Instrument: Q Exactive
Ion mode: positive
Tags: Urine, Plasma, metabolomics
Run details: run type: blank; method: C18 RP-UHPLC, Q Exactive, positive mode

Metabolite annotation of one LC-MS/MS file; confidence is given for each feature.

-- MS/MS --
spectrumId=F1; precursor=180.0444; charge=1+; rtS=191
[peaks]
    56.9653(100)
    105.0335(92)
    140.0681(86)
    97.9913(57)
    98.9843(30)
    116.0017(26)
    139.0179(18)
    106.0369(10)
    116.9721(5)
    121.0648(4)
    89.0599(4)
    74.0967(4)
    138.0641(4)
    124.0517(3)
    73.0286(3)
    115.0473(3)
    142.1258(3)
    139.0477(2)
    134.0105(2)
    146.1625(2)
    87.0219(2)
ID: Unassigned.

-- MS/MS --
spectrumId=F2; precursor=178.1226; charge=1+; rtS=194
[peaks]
    178.1225(100) "C11H16NO+ precursor"
    119.0492(32) "C8H7O+ loss of C3H9N"
    136.0757(14) "C8H10NO+ loss of C3H6"
    58.0655(13) "C3H8N+"
    91.0542(11) "C7H7+ loss of C4H9NO"
    59.0496(6) "C3H7O+"
    115.0464(5)
    120.0445(4) "C7H6NO+ loss of C4H10"
    138.0631(3)
    128.9506(3)
    124.0518(2)
    88.0216(2)
    138.0908(2) "C8H12NO+ loss of C3H4"
    120.0522(2)
    73.0286(1)
    138.0538(1)
    146.9611(1)
    61.0401(1)
    160.0761(1)
    175.1659(1)
    148.9842(1)
    72.9262(1)
ID: Composition C11H16NO+; not identified further. Estimated probability 1.00.
Chance of each structure for C11H16NO [M]+: (2-formylphenyl)methyl-trimethylazanium, C[N+](C)(C)Cc1ccccc1C=O: 0.24; trimethyl(phenacyl)azanium, C[N+](C)(C)CC(=O)c1ccccc1: 0.14; (3-formylphenyl)methyl-trimethylazanium, C[N+](C)(C)Cc1cccc(C=O)c1: 0.10; (4-formylphenyl)methyl-trimethylazanium, C[N+](C)(C)Cc1ccc(C=O)cc1: 0.06; none of these: 0.46

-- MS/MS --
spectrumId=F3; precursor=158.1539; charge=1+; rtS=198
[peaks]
    158.1540(100) "C9H20NO+ precursor"
    102.0913(28) "C5H12NO+ loss of C4H8"
    116.1069(9) "C6H14NO+ loss of C3H6"
    57.0704(6) "C4H9+"
    90.9769(6)
    116.1432(3) "C7H18N+ loss of C2H2O"
    116.0703(3)
    72.0446(2) "C3H6NO+ loss of C6H14"
    114.0915(1) "C6H12NO+ loss of C3H8"
    76.0395(1)
    59.0496(1)
    103.0944(1)
    72.0811(1)
    61.0399(1)
    89.9516(1)
    97.0649(1)
    56.9653(1)
    114.0664(1)
    71.0497(1)
    67.9600(1)
    74.0965(1)
    98.0603(1)
ID: Likely formula C9H19NO ([M+H]+, ion C9H20NO+). Estimated probability 0.91.

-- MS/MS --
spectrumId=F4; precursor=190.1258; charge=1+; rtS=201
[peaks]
    190.1259(100) "C9H20NOS+ precursor"
    134.0633(22) "C5H12NOS+ loss of C4H8"
    78.0010(8) "CH4NOS+"
    107.9666(8)
    167.9772(7)
    139.9823(7)
    57.0705(6) "C4H9+"
    150.0143(5)
    62.9821(5)
    86.0964(5) "C5H12N+"
    121.9661(2)
    59.0496(2) "C3H7O+"
    149.0239(2)
    148.0781(2) "C6H14NOS+ loss of C3H6"
    135.1163(1)
    144.9824(1)
    73.0651(1) "C4H9O+"
    151.1000(1)
    150.0555(1)
    117.9270(1)
    91.1000(1)
    55.9892(1)
ID: Composition C9H20NOS+; not identified further. Estimated probability 0.98.

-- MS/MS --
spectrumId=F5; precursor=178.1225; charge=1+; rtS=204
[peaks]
    178.1225(100) "C11H16NO+ precursor"
    119.0491(40) "C8H7O+ loss of C3H9N"
    58.0656(16) "C3H8N+"
    91.0542(14) "C7H7+ loss of C4H9NO"
    136.0755(13) "C8H10NO+ loss of C3H6"
    59.0497(8) "C3H7O+"
    115.0465(6)
    120.0441(5) "C7H6NO+ loss of C4H10"
    120.0525(4)
    138.0641(3)
    73.0285(2)
    138.0542(2)
    124.0519(2)
    128.9507(2)
    88.0215(2)
    138.0908(1)
    117.0909(1)
    118.0863(1)
    61.0400(1)
    172.9417(1)
    81.0382(1)
ID: Composition C11H16NO+; not identified further. Estimated probability 1.00.
Chance of each structure for C11H16NO [M]+: (2-formylphenyl)methyl-trimethylazanium, C[N+](C)(C)Cc1ccccc1C=O: 0.24; trimethyl(phenacyl)azanium, C[N+](C)(C)CC(=O)c1ccccc1: 0.14; (3-formylphenyl)methyl-trimethylazanium, C[N+](C)(C)Cc1cccc(C=O)c1: 0.10; (4-formylphenyl)methyl-trimethylazanium, C[N+](C)(C)Cc1ccc(C=O)cc1: 0.06; none of these: 0.46

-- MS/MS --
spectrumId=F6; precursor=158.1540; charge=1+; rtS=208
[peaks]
    158.1540(100) "C9H20NO+ precursor"
    102.0914(32) "C5H12NO+ loss of C4H8"
    116.1070(10) "C6H14NO+ loss of C3H6"
    57.0704(8) "C4H9+"
    90.9765(4)
    116.0704(2)
    76.0393(2)
    116.1437(2) "C7H18N+ loss of C2H2O"
    72.0446(2) "C3H6NO+ loss of C6H14"
    118.0862(1)
    95.0850(1)
    74.0969(1)
    72.0812(1)
    100.0757(1)
    148.1958(1)
    60.0446(1)
    152.9120(1)
    56.9654(1)
    95.0310(1)
    103.0944(1)
    52.9165(1)
ID: Likely formula C9H19NO ([M+H]+, ion C9H20NO+). Estimated probability 0.92.

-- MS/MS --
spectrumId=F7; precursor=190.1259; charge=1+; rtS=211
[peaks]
    190.1258(100) "C9H20NOS+ precursor"
    134.0633(24) "C5H12NOS+ loss of C4H8"
    57.0704(8) "C4H9+"
    107.9667(7)
    78.0009(6) "CH4NOS+"
    167.9773(5)
    150.0139(5)
    139.9821(4)
    86.0964(2) "C5H12N+"
    62.9821(2)
    59.0497(2) "C3H7O+"
    80.9479(2)
    144.9822(1)
    173.0298(1)
    132.0032(1)
    149.0235(1)
    148.0785(1) "C6H14NOS+ loss of C3H6"
    121.9659(1)
    183.2334(1)
    121.1002(1)
ID: Composition C9H20NOS+; not identified further. Estimated probability 0.98.

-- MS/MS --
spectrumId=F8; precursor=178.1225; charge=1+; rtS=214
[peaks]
    178.1226(100) "C11H16NO+ precursor"
    119.0491(40) "C8H7O+ loss of C3H9N"
    58.0657(15) "C3H8N+"
    136.0757(14) "C8H10NO+ loss of C3H6"
    91.0544(14) "C7H7+ loss of C4H9NO"
    115.0467(7)
    59.0496(6) "C3H7O+"
    120.0443(5) "C7H6NO+ loss of C4H10"
    169.9769(3)
    128.9513(3)
    138.0540(2)
    138.0632(2)
    160.0747(2)
    137.0786(2)
    136.0223(1)
    120.0526(1)
    73.0286(1)
    141.8315(1)
    85.0399(1)
ID: Composition C11H16NO+; not identified further. Estimated probability 1.00.
Chance of each structure for C11H16NO [M]+: (2-formylphenyl)methyl-trimethylazanium, C[N+](C)(C)Cc1ccccc1C=O: 0.24; trimethyl(phenacyl)azanium, C[N+](C)(C)CC(=O)c1ccccc1: 0.14; (3-formylphenyl)methyl-trimethylazanium, C[N+](C)(C)Cc1cccc(C=O)c1: 0.10; (4-formylphenyl)methyl-trimethylazanium, C[N+](C)(C)Cc1ccc(C=O)cc1: 0.06; none of these: 0.46

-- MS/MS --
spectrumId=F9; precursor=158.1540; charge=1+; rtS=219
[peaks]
    158.1540(100) "C9H20NO+ precursor"
    102.0914(32) "C5H12NO+ loss of C4H8"
    116.1068(9) "C6H14NO+ loss of C3H6"
    90.9766(7)
    57.0703(5) "C4H9+"
    116.0707(4)
    72.0446(3) "C3H6NO+ loss of C6H14"
    72.0810(2) "C4H10N+ loss of C5H10O"
    61.0400(1)
    59.0495(1)
    76.0396(1)
    116.1431(1)
    98.0596(1)
    114.0914(1)
    114.0550(1)
    88.0756(1)
    103.0947(1)
    153.9878(1)
    56.9653(1)
    60.0449(1)
ID: Likely formula C9H19NO ([M+H]+, ion C9H20NO+). Estimated probability 0.91.

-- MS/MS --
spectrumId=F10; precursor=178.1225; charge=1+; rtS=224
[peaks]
    178.1226(100) "C11H16NO+ precursor"
    119.0490(30) "C8H7O+ loss of C3H9N"
    58.0657(16) "C3H8N+"
    91.0543(15) "C7H7+ loss of C4H9NO"
    136.0757(15) "C8H10NO+ loss of C3H6"
    138.0630(7)
    115.0466(6)
    120.0441(6) "C7H6NO+ loss of C4H10"
    59.0495(5) "C3H7O+"
    124.0517(3)
    73.0287(2)
    120.0524(2)
    88.0213(2)
    161.0857(1)
    169.9777(1)
    147.0675(1)
    59.0733(1)
    74.0326(1)
ID: Composition C11H16NO+; not identified further. Estimated probability 1.00.
Chance of each structure for C11H16NO [M]+: (2-formylphenyl)methyl-trimethylazanium, C[N+](C)(C)Cc1ccccc1C=O: 0.24; trimethyl(phenacyl)azanium, C[N+](C)(C)CC(=O)c1ccccc1: 0.14; (3-formylphenyl)methyl-trimethylazanium, C[N+](C)(C)Cc1cccc(C=O)c1: 0.10; (4-formylphenyl)methyl-trimethylazanium, C[N+](C)(C)Cc1ccc(C=O)cc1: 0.06; none of these: 0.46

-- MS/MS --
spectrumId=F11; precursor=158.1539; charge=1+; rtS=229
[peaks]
    158.1540(100) "C9H20NO+ precursor"
    102.0913(28) "C5H12NO+ loss of C4H8"
    116.1068(10) "C6H14NO+ loss of C3H6"
    57.0704(5) "C4H9+"
    116.0707(5)
    116.1432(5) "C7H18N+ loss of C2H2O"
    90.9767(4)
    76.0395(2)
    72.0810(2) "C4H10N+ loss of C5H10O"
    117.1019(2)
    72.0448(1) "C3H6NO+ loss of C6H14"
    61.0402(1)
    117.0268(1)
    97.0650(1)
    117.1096(1)
    67.0050(1)
ID: Likely formula C9H19NO ([M+H]+, ion C9H20NO+). Estimated probability 0.90.

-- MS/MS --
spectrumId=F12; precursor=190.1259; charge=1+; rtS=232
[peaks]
    190.1259(100) "C9H20NOS+ precursor"
    134.0632(21) "C5H12NOS+ loss of C4H8"
    57.0704(9) "C4H9+"
    78.0009(8) "CH4NOS+"
    107.9667(7)
    150.0142(7)
    86.0965(5) "C5H12N+"
    167.9772(3)
    139.9823(2)
    173.0295(2)
    128.0546(2)
    59.0496(2) "C3H7O+"
    148.0793(2) "C6H14NOS+ loss of C3H6"
    62.9821(2)
    135.0665(2)
    144.9826(1)
    73.0651(1) "C4H9O+"
    50.0526(1)
ID: Composition C9H20NOS+; not identified further. Estimated probability 0.98.

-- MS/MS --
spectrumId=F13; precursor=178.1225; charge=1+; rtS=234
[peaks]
    178.1226(100) "C11H16NO+ precursor"
    119.0491(33) "C8H7O+ loss of C3H9N"
    136.0755(18) "C8H10NO+ loss of C3H6"
    91.0543(14) "C7H7+ loss of C4H9NO"
    58.0655(13) "C3H8N+"
    138.0639(10)
    120.0443(8) "C7H6NO+ loss of C4H10"
    59.0496(8) "C3H7O+"
    115.0464(3)
    73.0288(3)
    88.0216(2)
    128.9512(2)
    138.0539(2)
    124.0518(2)
    103.0755(2)
    169.9772(2)
    136.0210(2)
    147.8199(1)
    92.0491(1)
    55.9659(1)
ID: Composition C11H16NO+; not identified further. Estimated probability 1.00.
Chance of each structure for C11H16NO [M]+: (2-formylphenyl)methyl-trimethylazanium, C[N+](C)(C)Cc1ccccc1C=O: 0.24; trimethyl(phenacyl)azanium, C[N+](C)(C)CC(=O)c1ccccc1: 0.14; (3-formylphenyl)methyl-trimethylazanium, C[N+](C)(C)Cc1cccc(C=O)c1: 0.10; (4-formylphenyl)methyl-trimethylazanium, C[N+](C)(C)Cc1ccc(C=O)cc1: 0.06; none of these: 0.46

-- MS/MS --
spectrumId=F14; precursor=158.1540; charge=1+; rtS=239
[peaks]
    158.1540(100) "C9H20NO+ precursor"
    102.0914(30) "C5H12NO+ loss of C4H8"
    116.1069(11) "C6H14NO+ loss of C3H6"
    57.0703(6) "C4H9+"
    90.9765(4)
    116.1433(4) "C7H18N+ loss of C2H2O"
    116.0705(4)
    76.0394(4)
    72.0444(2) "C3H6NO+ loss of C6H14"
    88.0759(2) "C4H10NO+ loss of C5H10"
    74.0605(1) "C3H8NO+ loss of C6H12"
    103.0947(1)
    95.0861(1) "C7H11+ loss of C2H9NO"
    98.0604(1)
    59.0495(1)
    72.0810(1)
    118.0871(1)
    116.0169(1)
    147.8490(1)
    56.9277(1)
ID: Likely formula C9H19NO ([M+H]+, ion C9H20NO+). Estimated probability 0.93.
Chance of each structure for C9H19NO [M+H]+: N,N-dibutylformamide, CCCCN(C=O)CCCC: 0.04; N-tert-butyl-2,2-dimethylpropanamide, CC(C)(C)NC(=O)C(C)(C)C: 0.03; N-(5-methylhexyl)acetamide, CC(=O)NCCCCC(C)C: 0.03; none of these: 0.90

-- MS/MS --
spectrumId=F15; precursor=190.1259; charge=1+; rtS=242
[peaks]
    190.1259(100) "C9H20NOS+ precursor"
    134.0634(25) "C5H12NOS+ loss of C4H8"
    107.9670(9)
    78.0010(9) "CH4NOS+"
    57.0704(8) "C4H9+"
    86.0965(7) "C5H12N+"
    150.0142(5)
    173.0298(3)
    62.9822(3)
    167.9770(2)
    150.0550(2)
    105.9629(2)
    80.9480(2)
    148.0778(2)
    163.0842(1)
    106.9301(1)
    60.0669(1)
ID: Composition C9H20NOS+; not identified further. Estimated probability 0.98.

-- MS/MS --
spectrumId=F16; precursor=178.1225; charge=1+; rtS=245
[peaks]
    178.1225(100) "C11H16NO+ precursor"
    119.0491(28) "C8H7O+ loss of C3H9N"
    136.0756(20) "C8H10NO+ loss of C3H6"
    91.0543(19) "C7H7+ loss of C4H9NO"
    58.0656(14) "C3H8N+"
    59.0495(8) "C3H7O+"
    115.0465(8)
    138.0636(8)
    138.0546(6)
    120.0450(4) "C7H6NO+ loss of C4H10"
    124.0514(3)
    73.0286(3)
    88.0216(2)
    169.9766(2)
    137.0796(2)
    128.9514(1)
    103.0748(1)
    136.0503(1)
    152.9802(1)
    60.0530(1)
    80.9844(1)
    75.8777(1)
ID: Composition C11H16NO+; not identified further. Estimated probability 1.00.
Chance of each structure for C11H16NO [M]+: (2-formylphenyl)methyl-trimethylazanium, C[N+](C)(C)Cc1ccccc1C=O: 0.24; trimethyl(phenacyl)azanium, C[N+](C)(C)CC(=O)c1ccccc1: 0.14; (3-formylphenyl)methyl-trimethylazanium, C[N+](C)(C)Cc1cccc(C=O)c1: 0.10; (4-formylphenyl)methyl-trimethylazanium, C[N+](C)(C)Cc1ccc(C=O)cc1: 0.06; none of these: 0.46

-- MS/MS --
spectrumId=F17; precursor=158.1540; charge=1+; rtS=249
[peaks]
    158.1540(100) "C9H20NO+ precursor"
    102.0914(28) "C5H12NO+ loss of C4H8"
    116.1069(11) "C6H14NO+ loss of C3H6"
    57.0703(6) "C4H9+"
    76.0396(5)
    116.0706(4)
    90.9767(4)
    116.1437(4) "C7H18N+ loss of C2H2O"
    72.0447(3) "C3H6NO+ loss of C6H14"
    100.0754(2) "C5H10NO+ loss of C4H10"
    59.0497(2) "C3H7O+ loss of C6H13N"
    118.0865(1)
    72.0811(1) "C4H10N+ loss of C5H10O"
    88.0757(1) "C4H10NO+ loss of C5H10"
    117.1016(1)
    103.0947(1)
    74.0964(1)
    114.0911(1)
    60.0447(1)
    100.1117(1)
    71.0496(1)
    74.0602(1)
ID: Likely formula C9H19NO ([M+H]+, ion C9H20NO+). Estimated probability 0.99.
Chance of each structure for C9H19NO [M+H]+: N-heptylacetamide, CCCCCCCNC(C)=O: 0.10; N-(5-methylhexyl)acetamide, CC(=O)NCCCCC(C)C: 0.04; 3-methyl-N-(2-methylpropyl)butanamide, CC(C)CNC(=O)CC(C)C: 0.03; none of these: 0.83

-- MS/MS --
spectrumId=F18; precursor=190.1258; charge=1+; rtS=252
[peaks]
    190.1259(100) "C9H20NOS+ precursor"
    134.0634(21) "C5H12NOS+ loss of C4H8"
    78.0010(9) "CH4NOS+"
    86.0965(7) "C5H12N+"
    57.0703(6) "C4H9+"
    107.9666(6)
    148.0781(4) "C6H14NOS+ loss of C3H6"
    150.0140(3)
    59.0496(2) "C3H7O+"
    62.9821(2)
    139.9820(2)
    135.1169(2)
    173.0297(2)
    167.9771(1)
    80.9479(1)
    105.9631(1)
    83.0857(1) "C6H11+"
    51.9014(1)
ID: Composition C9H20NOS+; not identified further. Estimated probability 0.98.

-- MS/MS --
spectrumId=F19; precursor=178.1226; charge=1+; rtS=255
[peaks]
    178.1225(100) "C11H16NO+ precursor"
    119.0491(29) "C8H7O+ loss of C3H9N"
    136.0756(26) "C8H10NO+ loss of C3H6"
    91.0543(15) "C7H7+ loss of C4H9NO"
    58.0656(14) "C3H8N+"
    120.0444(12) "C7H6NO+ loss of C4H10"
    59.0496(10) "C3H7O+"
    138.0631(9)
    73.0287(3)
    124.0522(3)
    138.0539(3)
    115.0469(3)
    88.0215(3)
    120.0522(2)
    137.0791(2)
    160.0760(2)
    103.0751(2)
    146.9612(2)
    128.9514(1)
    136.0506(1)
    110.9219(1)
    51.9830(1)
ID: Composition C11H16NO+; not identified further. Estimated probability 1.00.
Chance of each structure for C11H16NO [M]+: (2-formylphenyl)methyl-trimethylazanium, C[N+](C)(C)Cc1ccccc1C=O: 0.24; trimethyl(phenacyl)azanium, C[N+](C)(C)CC(=O)c1ccccc1: 0.14; (3-formylphenyl)methyl-trimethylazanium, C[N+](C)(C)Cc1cccc(C=O)c1: 0.10; (4-formylphenyl)methyl-trimethylazanium, C[N+](C)(C)Cc1ccc(C=O)cc1: 0.06; none of these: 0.46

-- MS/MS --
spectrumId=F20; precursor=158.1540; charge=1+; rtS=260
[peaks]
    158.1540(100) "C9H20NO+ precursor"
    102.0913(32) "C5H12NO+ loss of C4H8"
    116.1068(14) "C6H14NO+ loss of C3H6"
    57.0703(6) "C4H9+"
    116.0703(6)
    76.0396(4)
    72.0447(3) "C3H6NO+ loss of C6H14"
    90.9765(3)
    116.1438(2) "C7H18N+ loss of C2H2O"
    117.1021(1)
    118.0865(1)
    71.0495(1)
    72.0815(1)
    61.0400(1)
    60.0448(1)
    114.0912(1)
    100.0754(1)
    97.0646(1)
    56.8958(1)
ID: Likely formula C9H19NO ([M+H]+, ion C9H20NO+). Estimated probability 0.99.

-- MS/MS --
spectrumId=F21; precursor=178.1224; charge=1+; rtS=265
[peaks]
    178.1224(100) "C11H16NO+ precursor"
    119.0492(30) "C8H7O+ loss of C3H9N"
    136.0758(23) "C8H10NO+ loss of C3H6"
    91.0543(19) "C7H7+ loss of C4H9NO"
    58.0656(13) "C3H8N+"
    59.0495(8) "C3H7O+"
    138.0629(8)
    120.0442(8) "C7H6NO+ loss of C4H10"
    115.0465(7)
    138.0538(5)
    169.9771(3)
    124.0518(3)
    146.9608(2)
    73.0287(2)
    120.0518(2)
    128.9501(2)
    59.0734(2)
    137.0794(2)
    88.0215(2)
    92.0570(1)
    138.0907(1) "C8H12NO+ loss of C3H4"
    56.9652(1)
ID: Composition C11H16NO+; not identified further. Estimated probability 1.00.
Chance of each structure for C11H16NO [M]+: (2-formylphenyl)methyl-trimethylazanium, C[N+](C)(C)Cc1ccccc1C=O: 0.24; trimethyl(phenacyl)azanium, C[N+](C)(C)CC(=O)c1ccccc1: 0.14; (3-formylphenyl)methyl-trimethylazanium, C[N+](C)(C)Cc1cccc(C=O)c1: 0.10; (4-formylphenyl)methyl-trimethylazanium, C[N+](C)(C)Cc1ccc(C=O)cc1: 0.06; none of these: 0.46

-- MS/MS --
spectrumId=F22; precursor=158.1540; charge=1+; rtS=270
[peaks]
    158.1541(100) "C9H20NO+ precursor"
    102.0914(28) "C5H12NO+ loss of C4H8"
    116.1070(12) "C6H14NO+ loss of C3H6"
    57.0704(8) "C4H9+"
    116.0705(7)
    76.0396(7)
    116.1435(4) "C7H18N+ loss of C2H2O"
    90.9767(3)
    72.0446(2) "C3H6NO+ loss of C6H14"
    72.0812(2) "C4H10N+ loss of C5H10O"
    74.0602(2) "C3H8NO+ loss of C6H12"
    100.0756(1) "C5H10NO+ loss of C4H10"
    88.0757(1) "C4H10NO+ loss of C5H10"
    118.0861(1)
    99.0439(1)
    61.0401(1)
    98.0597(1)
    141.0906(1)
    114.0910(1)
    77.0685(1)
    60.0449(1)
ID: Likely formula C9H19NO ([M+H]+, ion C9H20NO+). Estimated probability 0.96.

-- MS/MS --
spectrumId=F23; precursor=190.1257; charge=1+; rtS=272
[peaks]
    190.1259(100) "C9H20NOS+ precursor"
    134.0635(20) "C5H12NOS+ loss of C4H8"
    107.9669(9)
    78.0010(8) "CH4NOS+"
    57.0704(8) "C4H9+"
    86.0965(6) "C5H12N+"
    59.0495(3) "C3H7O+"
    135.0808(2)
    148.0780(2)
    139.9824(2)
    83.0855(2) "C6H11+"
    62.9821(2)
    167.9769(2)
    150.0545(2)
    105.9627(2)
    149.0227(2)
    150.0144(2)
    142.0206(1)
    135.1167(1)
    149.0824(1)
ID: Composition C9H20NOS+; not identified further. Estimated probability 0.98.

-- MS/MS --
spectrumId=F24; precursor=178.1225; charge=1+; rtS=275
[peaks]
    178.1225(100) "C11H16NO+ precursor"
    136.0757(27) "C8H10NO+ loss of C3H6"
    119.0491(27) "C8H7O+ loss of C3H9N"
    58.0656(17) "C3H8N+"
    91.0542(17) "C7H7+ loss of C4H9NO"
    120.0446(13) "C7H6NO+ loss of C4H10"
    138.0632(8)
    115.0467(7)
    88.0216(6)
    138.0539(4)
    59.0495(4) "C3H7O+"
    73.0285(3)
    120.0523(3)
    137.0793(2)
    169.9778(2)
    103.0752(2)
    147.0678(2)
    128.9504(2)
    63.8855(2)
ID: Composition C11H16NO+; not identified further. Estimated probability 1.00.
Chance of each structure for C11H16NO [M]+: (2-formylphenyl)methyl-trimethylazanium, C[N+](C)(C)Cc1ccccc1C=O: 0.24; trimethyl(phenacyl)azanium, C[N+](C)(C)CC(=O)c1ccccc1: 0.14; (3-formylphenyl)methyl-trimethylazanium, C[N+](C)(C)Cc1cccc(C=O)c1: 0.10; (4-formylphenyl)methyl-trimethylazanium, C[N+](C)(C)Cc1ccc(C=O)cc1: 0.06; none of these: 0.46

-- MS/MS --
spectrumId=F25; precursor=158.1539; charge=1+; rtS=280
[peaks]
    158.1540(100) "C9H20NO+ precursor"
    102.0913(35) "C5H12NO+ loss of C4H8"
    116.1068(11) "C6H14NO+ loss of C3H6"
    76.0396(7)
    116.0707(6)
    57.0704(6) "C4H9+"
    72.0810(5) "C4H10N+ loss of C5H10O"
    72.0446(2) "C3H6NO+ loss of C6H14"
    98.0601(2)
    117.1022(2)
    88.0757(2) "C4H10NO+ loss of C5H10"
    74.0602(2) "C3H8NO+ loss of C6H12"
    116.1432(2) "C7H18N+ loss of C2H2O"
    114.0912(2) "C6H12NO+ loss of C3H8"
    118.0861(1)
    59.0496(1) "C3H7O+ loss of C6H13N"
    103.0944(1)
    71.0493(1)
    117.1467(1)
    114.0554(1)
    90.9769(1)
    100.0754(1)
ID: Likely formula C9H19NO ([M+H]+, ion C9H20NO+). Estimated probability 0.91.
